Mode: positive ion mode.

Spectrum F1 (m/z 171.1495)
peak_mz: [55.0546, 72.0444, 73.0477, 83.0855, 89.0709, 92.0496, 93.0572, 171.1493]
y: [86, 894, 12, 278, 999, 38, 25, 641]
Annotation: Ion C9H19N2O+, likely [M+H]+ of C9H18N2O; structure open. tR 9.6 min.
Peak formulas, by exact mass: 55.0546 C4H7+; 72.0444 C3H6NO+ (loss of C6H13N); 83.0855 C6H11+ (loss of C3H8N2O); 89.0709 C3H9N2O+ (loss of C6H10); 171.1493 C9H19N2O+ precursor
Possible structures for C9H18N2O [M+H]+ (probability): 0.28 3-Cyclohexyl-1,1-dimethylurea, CN(C)C(=O)NC1CCCCC1; 0.72 not listed

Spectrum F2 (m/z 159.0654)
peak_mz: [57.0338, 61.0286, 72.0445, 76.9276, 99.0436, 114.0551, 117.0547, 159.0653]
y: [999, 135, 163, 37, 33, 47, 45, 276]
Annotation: The ion is C7H11O4+. tR 9.3 min.
Peak formulas, by exact mass: 57.0338 C3H5O+; 61.0286 C2H5O2+ (loss of C5H6O2); 117.0547 C5H9O3+ (loss of C2H2O); 159.0653 C7H11O4+ precursor
Possible structures (probability): 0.30 Glyceryl diacetate, CC(=O)OCC(CO)OC(C)=O as [M+H-H2O]+; 0.19 (3-acetyloxy-2-hydroxypropyl) acetate, CC(=O)OCC(O)COC(C)=O as [M+H-H2O]+; 0.05 2-acetyloxyprop-1-enyl acetate, CC(=O)OC=C(C)OC(C)=O as [M+H]+; 0.46 not listed

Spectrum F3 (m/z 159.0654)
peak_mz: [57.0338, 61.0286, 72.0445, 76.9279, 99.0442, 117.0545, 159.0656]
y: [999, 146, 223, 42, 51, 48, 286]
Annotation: The ion is C7H11O4+. tR 8.8 min.
Peak formulas, by exact mass: 57.0338 C3H5O+; 61.0286 C2H5O2+ (loss of C5H6O2); 99.0442 C5H7O2+ (loss of C2H4O2); 117.0545 C5H9O3+ (loss of C2H2O); 159.0656 C7H11O4+ precursor
Possible structures (probability): 0.30 Glyceryl diacetate, CC(=O)OCC(CO)OC(C)=O as [M+H-H2O]+; 0.19 (3-acetyloxy-2-hydroxypropyl) acetate, CC(=O)OCC(O)COC(C)=O as [M+H-H2O]+; 0.05 2-acetyloxyprop-1-enyl acetate, CC(=O)OC=C(C)OC(C)=O as [M+H]+; 0.46 not listed

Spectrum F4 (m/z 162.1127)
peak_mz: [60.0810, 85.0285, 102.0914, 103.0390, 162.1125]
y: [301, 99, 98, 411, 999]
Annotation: The ion is C7H16NO3+. tR 9.0 min.
Peak formulas, by exact mass: 60.0810 C3H10N+; 85.0285 C4H5O2+ (loss of C3H11NO); 102.0914 C5H12NO+ (loss of C2H4O2); 103.0390 C4H7O3+ (loss of C3H9N); 162.1125 C7H16NO3+ precursor

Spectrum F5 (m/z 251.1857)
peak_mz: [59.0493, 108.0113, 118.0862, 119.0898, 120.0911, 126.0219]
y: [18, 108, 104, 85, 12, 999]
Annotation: Unassigned. tR 8.7 min.

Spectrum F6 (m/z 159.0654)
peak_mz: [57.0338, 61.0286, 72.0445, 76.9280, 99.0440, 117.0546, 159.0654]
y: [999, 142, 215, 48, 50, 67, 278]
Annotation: The ion is C7H11O4+. tR 8.6 min.
Peak formulas, by exact mass: 57.0338 C3H5O+; 61.0286 C2H5O2+ (loss of C5H6O2); 99.0440 C5H7O2+ (loss of C2H4O2); 117.0546 C5H9O3+ (loss of C2H2O); 159.0654 C7H11O4+ precursor
Possible structures (probability): 0.30 Glyceryl diacetate, CC(=O)OCC(CO)OC(C)=O as [M+H-H2O]+; 0.19 (3-acetyloxy-2-hydroxypropyl) acetate, CC(=O)OCC(O)COC(C)=O as [M+H-H2O]+; 0.05 2-acetyloxyprop-1-enyl acetate, CC(=O)OC=C(C)OC(C)=O as [M+H]+; 0.46 not listed

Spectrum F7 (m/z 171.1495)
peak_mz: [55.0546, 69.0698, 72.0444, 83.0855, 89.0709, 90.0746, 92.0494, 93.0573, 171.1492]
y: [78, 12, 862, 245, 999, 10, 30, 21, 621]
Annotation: Ion C9H19N2O+, likely [M+H]+ of C9H18N2O; structure open. tR 8.9 min.
Peak formulas, by exact mass: 55.0546 C4H7+; 72.0444 C3H6NO+ (loss of C6H13N); 83.0855 C6H11+ (loss of C3H8N2O); 89.0709 C3H9N2O+ (loss of C6H10); 171.1492 C9H19N2O+ precursor
Possible structures for C9H18N2O [M+H]+ (probability): 0.28 3-Cyclohexyl-1,1-dimethylurea, CN(C)C(=O)NC1CCCCC1; 0.72 not listed

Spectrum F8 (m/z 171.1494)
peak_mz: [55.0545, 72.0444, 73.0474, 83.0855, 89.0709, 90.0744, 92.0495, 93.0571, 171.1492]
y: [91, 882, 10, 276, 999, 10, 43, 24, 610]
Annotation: Ion C9H19N2O+, likely [M+H]+ of C9H18N2O; structure open. tR 9.4 min.
Peak formulas, by exact mass: 55.0545 C4H7+; 72.0444 C3H6NO+ (loss of C6H13N); 83.0855 C6H11+ (loss of C3H8N2O); 89.0709 C3H9N2O+ (loss of C6H10); 92.0495 C6H6N+ (loss of C3H13NO); 171.1492 C9H19N2O+ precursor
Possible structures for C9H18N2O [M+H]+ (probability): 0.28 3-Cyclohexyl-1,1-dimethylurea, CN(C)C(=O)NC1CCCCC1; 0.72 not listed

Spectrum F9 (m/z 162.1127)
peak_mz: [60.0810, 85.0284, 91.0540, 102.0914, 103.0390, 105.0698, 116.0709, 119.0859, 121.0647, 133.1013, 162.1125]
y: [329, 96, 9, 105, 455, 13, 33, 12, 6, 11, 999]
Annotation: The ion is C7H16NO3+. tR 9.5 min.
Peak formulas, by exact mass: 60.0810 C3H10N+; 85.0284 C4H5O2+ (loss of C3H11NO); 102.0914 C5H12NO+ (loss of C2H4O2); 103.0390 C4H7O3+ (loss of C3H9N); 116.0709 C5H10NO2+ (loss of C2H6O); 162.1125 C7H16NO3+ precursor

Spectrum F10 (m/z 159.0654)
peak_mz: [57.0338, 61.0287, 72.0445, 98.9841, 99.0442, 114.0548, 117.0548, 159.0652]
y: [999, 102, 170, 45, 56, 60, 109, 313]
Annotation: The ion is C7H11O4+. tR 9.7 min.
Peak formulas, by exact mass: 57.0338 C3H5O+; 61.0287 C2H5O2+ (loss of C5H6O2); 99.0442 C5H7O2+ (loss of C2H4O2); 117.0548 C5H9O3+ (loss of C2H2O); 159.0652 C7H11O4+ precursor
Possible structures (probability): 0.30 Glyceryl diacetate, CC(=O)OCC(CO)OC(C)=O as [M+H-H2O]+; 0.19 (3-acetyloxy-2-hydroxypropyl) acetate, CC(=O)OCC(O)COC(C)=O as [M+H-H2O]+; 0.05 2-acetyloxyprop-1-enyl acetate, CC(=O)OC=C(C)OC(C)=O as [M+H]+; 0.46 not listed

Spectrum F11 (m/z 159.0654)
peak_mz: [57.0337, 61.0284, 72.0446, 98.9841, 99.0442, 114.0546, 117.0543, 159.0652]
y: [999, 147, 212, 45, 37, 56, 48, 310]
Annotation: The ion is C7H11O4+. tR 9.5 min.
Peak formulas, by exact mass: 57.0337 C3H5O+; 61.0284 C2H5O2+ (loss of C5H6O2); 117.0543 C5H9O3+ (loss of C2H2O); 159.0652 C7H11O4+ precursor
Possible structures (probability): 0.30 Glyceryl diacetate, CC(=O)OCC(CO)OC(C)=O as [M+H-H2O]+; 0.19 (3-acetyloxy-2-hydroxypropyl) acetate, CC(=O)OCC(O)COC(C)=O as [M+H-H2O]+; 0.05 2-acetyloxyprop-1-enyl acetate, CC(=O)OC=C(C)OC(C)=O as [M+H]+; 0.46 not listed

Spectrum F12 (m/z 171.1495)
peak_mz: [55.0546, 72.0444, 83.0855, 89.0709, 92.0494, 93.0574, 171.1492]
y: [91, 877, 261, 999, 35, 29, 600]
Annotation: Ion C9H19N2O+, likely [M+H]+ of C9H18N2O; structure open. tR 9.1 min.
Peak formulas, by exact mass: 55.0546 C4H7+; 72.0444 C3H6NO+ (loss of C6H13N); 83.0855 C6H11+ (loss of C3H8N2O); 89.0709 C3H9N2O+ (loss of C6H10); 171.1492 C9H19N2O+ precursor
Possible structures for C9H18N2O [M+H]+ (probability): 0.28 3-Cyclohexyl-1,1-dimethylurea, CN(C)C(=O)NC1CCCCC1; 0.72 not listed

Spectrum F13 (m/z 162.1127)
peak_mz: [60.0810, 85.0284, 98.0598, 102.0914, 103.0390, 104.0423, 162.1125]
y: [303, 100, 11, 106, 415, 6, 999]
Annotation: The ion is C7H16NO3+. tR 8.8 min.
Peak formulas, by exact mass: 60.0810 C3H10N+; 85.0284 C4H5O2+ (loss of C3H11NO); 102.0914 C5H12NO+ (loss of C2H4O2); 103.0390 C4H7O3+ (loss of C3H9N); 162.1125 C7H16NO3+ precursor

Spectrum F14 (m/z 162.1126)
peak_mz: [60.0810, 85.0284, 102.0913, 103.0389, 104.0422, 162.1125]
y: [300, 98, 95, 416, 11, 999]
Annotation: The ion is C7H16NO3+. tR 9.2 min.
Peak formulas, by exact mass: 60.0810 C3H10N+; 85.0284 C4H5O2+ (loss of C3H11NO); 102.0913 C5H12NO+ (loss of C2H4O2); 103.0389 C4H7O3+ (loss of C3H9N); 162.1125 C7H16NO3+ precursor

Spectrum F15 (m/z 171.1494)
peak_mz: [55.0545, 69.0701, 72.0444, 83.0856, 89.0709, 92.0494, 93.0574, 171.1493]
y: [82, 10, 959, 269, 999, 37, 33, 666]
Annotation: Ion C9H19N2O+, likely [M+H]+ of C9H18N2O; structure open. tR 9.3 min.
Peak formulas, by exact mass: 55.0545 C4H7+; 72.0444 C3H6NO+ (loss of C6H13N); 83.0856 C6H11+ (loss of C3H8N2O); 89.0709 C3H9N2O+ (loss of C6H10); 171.1493 C9H19N2O+ precursor
Possible structures for C9H18N2O [M+H]+ (probability): 0.28 3-Cyclohexyl-1,1-dimethylurea, CN(C)C(=O)NC1CCCCC1; 0.72 not listed

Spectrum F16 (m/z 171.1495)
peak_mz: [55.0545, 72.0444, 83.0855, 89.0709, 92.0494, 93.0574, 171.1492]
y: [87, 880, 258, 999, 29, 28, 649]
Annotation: Ion C9H19N2O+, likely [M+H]+ of C9H18N2O; structure open. tR 8.7 min.
Peak formulas, by exact mass: 55.0545 C4H7+; 72.0444 C3H6NO+ (loss of C6H13N); 83.0855 C6H11+ (loss of C3H8N2O); 89.0709 C3H9N2O+ (loss of C6H10); 171.1492 C9H19N2O+ precursor
Possible structures for C9H18N2O [M+H]+ (probability): 0.28 3-Cyclohexyl-1,1-dimethylurea, CN(C)C(=O)NC1CCCCC1; 0.72 not listed

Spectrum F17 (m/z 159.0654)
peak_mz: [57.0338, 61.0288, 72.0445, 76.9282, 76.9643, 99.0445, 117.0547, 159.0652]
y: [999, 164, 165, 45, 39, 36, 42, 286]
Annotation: The ion is C7H11O4+. tR 9.0 min.
Peak formulas, by exact mass: 57.0338 C3H5O+; 61.0288 C2H5O2+ (loss of C5H6O2); 117.0547 C5H9O3+ (loss of C2H2O); 159.0652 C7H11O4+ precursor
Possible structures (probability): 0.30 Glyceryl diacetate, CC(=O)OCC(CO)OC(C)=O as [M+H-H2O]+; 0.19 (3-acetyloxy-2-hydroxypropyl) acetate, CC(=O)OCC(O)COC(C)=O as [M+H-H2O]+; 0.05 2-acetyloxyprop-1-enyl acetate, CC(=O)OC=C(C)OC(C)=O as [M+H]+; 0.46 not listed

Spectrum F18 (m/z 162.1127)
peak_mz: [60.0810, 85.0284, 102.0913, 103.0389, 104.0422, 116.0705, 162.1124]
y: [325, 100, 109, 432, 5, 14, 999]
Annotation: The ion is C7H16NO3+. tR 9.4 min.
Peak formulas, by exact mass: 60.0810 C3H10N+; 85.0284 C4H5O2+ (loss of C3H11NO); 102.0913 C5H12NO+ (loss of C2H4O2); 103.0389 C4H7O3+ (loss of C3H9N); 162.1124 C7H16NO3+ precursor

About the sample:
Organism or sample type: Mus musculus
Preparation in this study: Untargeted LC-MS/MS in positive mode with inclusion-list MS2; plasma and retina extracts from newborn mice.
Sample: method: positive mode LC-MS/MS
Dataset: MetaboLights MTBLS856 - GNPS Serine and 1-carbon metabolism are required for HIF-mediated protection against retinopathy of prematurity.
